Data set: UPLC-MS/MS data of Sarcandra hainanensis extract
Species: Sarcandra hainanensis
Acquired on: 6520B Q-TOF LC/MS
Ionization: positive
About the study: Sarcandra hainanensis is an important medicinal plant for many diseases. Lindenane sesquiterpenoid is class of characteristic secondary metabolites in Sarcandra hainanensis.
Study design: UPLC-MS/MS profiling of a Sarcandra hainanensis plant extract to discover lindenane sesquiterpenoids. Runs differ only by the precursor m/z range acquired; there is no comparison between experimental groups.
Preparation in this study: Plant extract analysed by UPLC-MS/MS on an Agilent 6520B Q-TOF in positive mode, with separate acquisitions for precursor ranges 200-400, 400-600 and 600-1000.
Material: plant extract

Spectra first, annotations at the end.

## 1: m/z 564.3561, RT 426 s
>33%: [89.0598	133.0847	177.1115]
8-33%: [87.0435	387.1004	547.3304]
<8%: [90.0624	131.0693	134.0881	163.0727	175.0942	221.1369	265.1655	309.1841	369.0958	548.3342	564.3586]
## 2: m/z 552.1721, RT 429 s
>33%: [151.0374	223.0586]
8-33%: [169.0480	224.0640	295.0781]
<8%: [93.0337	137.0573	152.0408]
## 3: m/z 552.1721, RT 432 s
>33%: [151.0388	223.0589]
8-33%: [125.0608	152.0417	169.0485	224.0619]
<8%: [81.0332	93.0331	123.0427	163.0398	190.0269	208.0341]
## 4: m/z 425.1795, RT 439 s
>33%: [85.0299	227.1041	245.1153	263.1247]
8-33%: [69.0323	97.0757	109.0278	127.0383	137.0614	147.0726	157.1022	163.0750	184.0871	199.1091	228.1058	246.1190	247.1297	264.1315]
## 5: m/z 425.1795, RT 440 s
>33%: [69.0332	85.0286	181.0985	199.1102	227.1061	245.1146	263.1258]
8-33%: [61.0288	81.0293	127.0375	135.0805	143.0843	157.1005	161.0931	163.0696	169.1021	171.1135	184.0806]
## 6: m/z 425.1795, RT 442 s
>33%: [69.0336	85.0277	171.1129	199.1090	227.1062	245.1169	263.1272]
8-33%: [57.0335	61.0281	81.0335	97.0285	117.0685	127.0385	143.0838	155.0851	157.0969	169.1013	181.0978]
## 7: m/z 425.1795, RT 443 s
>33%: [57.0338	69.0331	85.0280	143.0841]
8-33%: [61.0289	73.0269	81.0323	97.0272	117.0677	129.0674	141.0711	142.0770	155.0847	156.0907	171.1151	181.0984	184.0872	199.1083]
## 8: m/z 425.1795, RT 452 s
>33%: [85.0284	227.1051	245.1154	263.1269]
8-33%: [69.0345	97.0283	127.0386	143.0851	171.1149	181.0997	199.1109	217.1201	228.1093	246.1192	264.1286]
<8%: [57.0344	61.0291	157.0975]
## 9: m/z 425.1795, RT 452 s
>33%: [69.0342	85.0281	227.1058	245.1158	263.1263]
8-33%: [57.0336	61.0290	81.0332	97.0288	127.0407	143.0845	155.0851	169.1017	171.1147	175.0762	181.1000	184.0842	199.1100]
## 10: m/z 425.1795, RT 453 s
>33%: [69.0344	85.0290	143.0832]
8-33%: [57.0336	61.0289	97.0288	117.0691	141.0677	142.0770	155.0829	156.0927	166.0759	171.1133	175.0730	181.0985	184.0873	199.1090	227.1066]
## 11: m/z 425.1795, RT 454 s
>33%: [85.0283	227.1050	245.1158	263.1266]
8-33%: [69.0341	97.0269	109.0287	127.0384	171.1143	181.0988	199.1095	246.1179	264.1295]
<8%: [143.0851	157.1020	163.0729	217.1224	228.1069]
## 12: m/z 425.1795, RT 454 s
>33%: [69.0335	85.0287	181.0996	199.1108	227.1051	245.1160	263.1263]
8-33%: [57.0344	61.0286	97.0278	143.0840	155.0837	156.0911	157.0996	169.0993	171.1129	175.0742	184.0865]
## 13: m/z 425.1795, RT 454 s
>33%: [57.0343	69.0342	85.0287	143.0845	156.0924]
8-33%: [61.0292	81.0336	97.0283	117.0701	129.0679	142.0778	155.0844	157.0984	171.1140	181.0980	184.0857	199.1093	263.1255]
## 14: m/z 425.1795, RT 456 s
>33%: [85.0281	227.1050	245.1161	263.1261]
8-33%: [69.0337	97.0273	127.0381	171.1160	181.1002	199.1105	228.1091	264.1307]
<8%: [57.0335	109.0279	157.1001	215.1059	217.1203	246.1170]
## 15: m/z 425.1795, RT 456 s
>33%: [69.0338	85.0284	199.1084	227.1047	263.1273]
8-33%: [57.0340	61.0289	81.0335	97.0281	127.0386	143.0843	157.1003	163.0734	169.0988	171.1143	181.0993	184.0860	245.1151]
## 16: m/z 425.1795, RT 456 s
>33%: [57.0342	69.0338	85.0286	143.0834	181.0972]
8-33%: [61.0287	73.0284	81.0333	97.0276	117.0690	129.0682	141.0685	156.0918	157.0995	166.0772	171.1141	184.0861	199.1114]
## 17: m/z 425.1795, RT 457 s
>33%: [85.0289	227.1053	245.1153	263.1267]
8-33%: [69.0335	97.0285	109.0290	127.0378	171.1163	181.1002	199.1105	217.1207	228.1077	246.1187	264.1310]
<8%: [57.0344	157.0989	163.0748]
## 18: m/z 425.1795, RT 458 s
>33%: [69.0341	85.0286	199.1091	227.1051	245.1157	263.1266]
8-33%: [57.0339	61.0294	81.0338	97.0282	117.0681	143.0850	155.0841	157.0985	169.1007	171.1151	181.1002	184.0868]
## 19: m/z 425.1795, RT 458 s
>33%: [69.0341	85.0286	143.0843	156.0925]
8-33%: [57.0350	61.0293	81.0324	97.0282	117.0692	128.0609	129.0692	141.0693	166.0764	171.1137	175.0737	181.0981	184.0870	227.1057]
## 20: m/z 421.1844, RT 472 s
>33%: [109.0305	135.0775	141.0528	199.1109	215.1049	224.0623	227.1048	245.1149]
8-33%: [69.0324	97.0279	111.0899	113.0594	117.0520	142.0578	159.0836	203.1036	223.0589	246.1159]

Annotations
1 (564.3561): [M+NH4]+ of C24H50O13. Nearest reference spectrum dodecaethylene glycol, OCCOCCOCCOCCOCCOCCOCCOCCOCCOCCOCCOCCO; the fit is partial, so an isomer is as likely.
2 (552.1721): Not annotated.
3 (552.1721): Unknown.
4 (425.1795): Peaks explained: 263.1247 C15H19O4+, 245.1153 C15H17O3+, 227.1041 C15H15O2+, 69.0323 C4H5O+. C21H29O9+; most likely C21H28O9 as [M+H]+. No structure assigned.
5 (425.1795): C21H29O9+; most likely C21H28O9 as [M+H]+. No structure assigned.
6 (425.1795): Fragment formulas: 263.1272 C15H19O4+, 245.1169 C15H17O3+, 227.1062 C15H15O2+, 169.1013 C13H13+, 85.0277 C4H5O2+, 69.0336 C4H5O+. C21H29O9+; most likely C21H28O9 as [M+H]+. No structure assigned.
7 (425.1795): C21H29O9+; most likely C21H28O9 as [M+H]+. No structure assigned.
8 (425.1795): C21H29O9+; most likely C21H28O9 as [M+H]+. No structure assigned.
9 (425.1795): Fragments: 263.1263 C15H19O4+, 227.1058 C15H15O2+, 85.0281 C4H5O2+, 69.0342 C4H5O+. C21H29O9+; most likely C21H28O9 as [M+H]+. No structure assigned.
10 (425.1795): C21H29O9+; most likely C21H28O9 as [M+H]+. No structure assigned.
11 (425.1795): C21H29O9+; most likely C21H28O9 as [M+H]+. No structure assigned.
12 (425.1795): C21H29O9+; most likely C21H28O9 as [M+H]+. No structure assigned.
13 (425.1795): C21H29O9+; most likely C21H28O9 as [M+H]+. No structure assigned.
14 (425.1795): C21H29O9+; most likely C21H28O9 as [M+H]+. No structure assigned.
15 (425.1795): C21H29O9+; most likely C21H28O9 as [M+H]+. No structure assigned.
16 (425.1795): Fragments: 85.0286 C4H5O2+, 69.0338 C4H5O+, 57.0342 C3H5O+. C21H29O9+; most likely C21H28O9 as [M+H]+. No structure assigned.
17 (425.1795): C21H29O9+; most likely C21H28O9 as [M+H]+. No structure assigned.
18 (425.1795): C21H29O9+; most likely C21H28O9 as [M+H]+. No structure assigned.
19 (425.1795): C21H29O9+; most likely C21H28O9 as [M+H]+. No structure assigned.
20 (421.1844): Fragments: 245.1149 C15H17O3+, 141.0528 C7H9O3+. C22H29O8+; most likely C22H28O8 as [M+H]+. No structure assigned. Class: Prenol lipids.
